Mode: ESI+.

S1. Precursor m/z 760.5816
760.5840: 1000 C42H83NO8P+ (precursor); 758.5662: 584; 184.0732: 333 C5H15NO4P+; 439.3768: 93 C27H51O4+; 601.5196: 51 C39H69O4+; 575.5003: 49; 758.6347: 47; 743.6129: 31; 487.3754: 29; 463.3781: 27 C29H51O4+
Annotation: Level 3: PC 34:1 | C42H82NO8P | [M+H]+. It comes off at 9.2 min.

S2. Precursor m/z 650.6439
632.6328: 1000 C42H82NO2+ (loss of H2O); 650.6437: 251 C42H84NO3+ (precursor); 264.2684: 222 C18H34N+; 278.2838: 123 C19H36N+; 614.6205: 78 C42H80NO+ (loss of 2 H2O); 282.2778: 35; 478.3866: 27
Annotation: Ion formula C42H84NO3+; adduct and structure open. Likely class: Sphingolipids. Confidence 1.00. It comes off at 8.9 min.

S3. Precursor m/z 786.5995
786.5983: 1000 C44H85NO8P+ (precursor); 184.0731: 207 C5H15NO4P+; 782.5637: 200; 782.6906: 31; 763.5956: 19; 760.5885: 18 C42H83NO8P+ (loss of C2H2); 782.6303: 12; 763.6351: 9; 704.5595: 7; 701.5392: 7
Annotation: Lipid: PC 36:2 (C44H84NO8P, [M+H]+). Only the total of carbons and double bonds is known. It comes off at 8.8 min.

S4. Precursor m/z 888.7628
853.7263: 1000 C55H97O6+ (loss of H2O + NH3); 888.7606: 691 C55H102NO7+ (precursor); 879.7397: 448; 597.4859: 142; 871.7272: 129; 577.5179: 105 C37H69O4+; 571.4689: 57; 575.5009: 46 C37H67O4+; 591.4923: 36; 259.2057: 36
Annotation: Ion C55H102NO7+, likely [M+NH4]+ of C55H98O7; structure open. Likely class: Glycerolipids. Confidence 0.95. It comes off at 9.2 min.

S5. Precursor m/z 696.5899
369.3521: 1000 C27H45+; 696.5919: 492 C45H78NO4+ (precursor); 311.2224: 110 C18H31O4+; 293.2116: 57 C18H29O3+; 679.5645: 49 C45H75O4+ (loss of NH3); 161.1325: 22
Annotation: Ion C45H78NO4+, likely [M+NH4]+ of C45H74O4; structure open. Likely class: Steroids and steroid derivatives. Confidence 0.99. It comes off at 9.3 min.

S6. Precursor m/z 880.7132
880.7145: 1000 C52H99NO7P+ (precursor); 184.0730: 112 C5H15NO4P+; 830.6992: 108 C48H97NO7P+ (loss of C4H2); 830.5538: 13; 607.4821: 6; 606.4796: 5
Annotation: Lipid: PC O-44:4 (C52H98NO7P, [M+H]+). It comes off at 9.0 min.

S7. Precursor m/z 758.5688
758.5677: 1000 C42H81NO8P+ (precursor); 184.0727: 220 C5H15NO4P+; 724.6218: 197; 369.3505: 52 C27H45+; 461.3609: 17 C29H49O4+; 599.4980: 12; 299.0627: 8
Annotation: [M+H]+ of PC 34:2, C42H80NO8P (rule-based lipid annotation). Only the total of carbons and double bonds is known. It comes off at 8.9 min.

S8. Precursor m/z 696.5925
369.3520: 1000 C27H45+; 696.5906: 138 C45H78NO4+ (precursor); 679.5622: 114; 293.2106: 112 C18H29O3+; 311.2214: 106 C18H31O4+; 682.5947: 96; 409.3308: 52 C25H45O4+; 383.3162: 45 C23H43O4+; 577.5160: 36; 161.1318: 21
Annotation: Ion C45H78NO4+, likely [M+NH4]+ of C45H74O4; structure open. Likely class: Steroids and steroid derivatives. Confidence 0.97. It comes off at 8.9 min.

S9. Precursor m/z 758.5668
758.5670: 1000 C42H81NO8P+ (precursor); 726.6547: 192; 184.0727: 190 C5H15NO4P+; 453.3917: 85 C28H53O4+; 467.4078: 54 C29H55O4+; 509.4545: 43 C32H61O4+; 537.4856: 42 C34H65O4+; 481.4229: 33 C30H57O4+; 551.4998: 18; 495.4351: 16
Annotation: Level 3: PC 34:2 | C42H80NO8P | [M+H]+. It comes off at 9.7 min.

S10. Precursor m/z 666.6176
369.3507: 1000 C27H45+; 666.6133: 186 C45H80NO2+ (precursor); 161.1331: 105 C12H17+; 370.7551: 92; 243.2115: 89 C18H27+; 147.1174: 88 C11H15+; 370.8991: 70; 135.1175: 63 C10H15+; 370.1566: 62; 175.1486: 61 C13H19+
Annotation: cholesteryl ester; CE 18:2; C45H76O2; [M+NH4]+. The chain is known only by its carbons and double bonds. It comes off at 10.7 min.

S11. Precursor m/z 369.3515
369.3513: 1000 C27H45+ (precursor); 161.1329: 313 C12H17+; 147.1173: 292 C11H15+; 135.1172: 174 C10H15+; 175.1483: 137 C13H19+; 149.1327: 112 C11H17+; 215.1792: 103 C16H23+; 243.2108: 101 C18H27+; 133.1013: 93 C10H13+; 259.2420: 87 C19H31+
Annotation: Ion formula C27H45+; adduct and structure open. Likely class: Steroids and steroid derivatives. Confidence 1.00. It comes off at 10.7 min.

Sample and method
Sample metadata: run type: pooled QC
Dataset: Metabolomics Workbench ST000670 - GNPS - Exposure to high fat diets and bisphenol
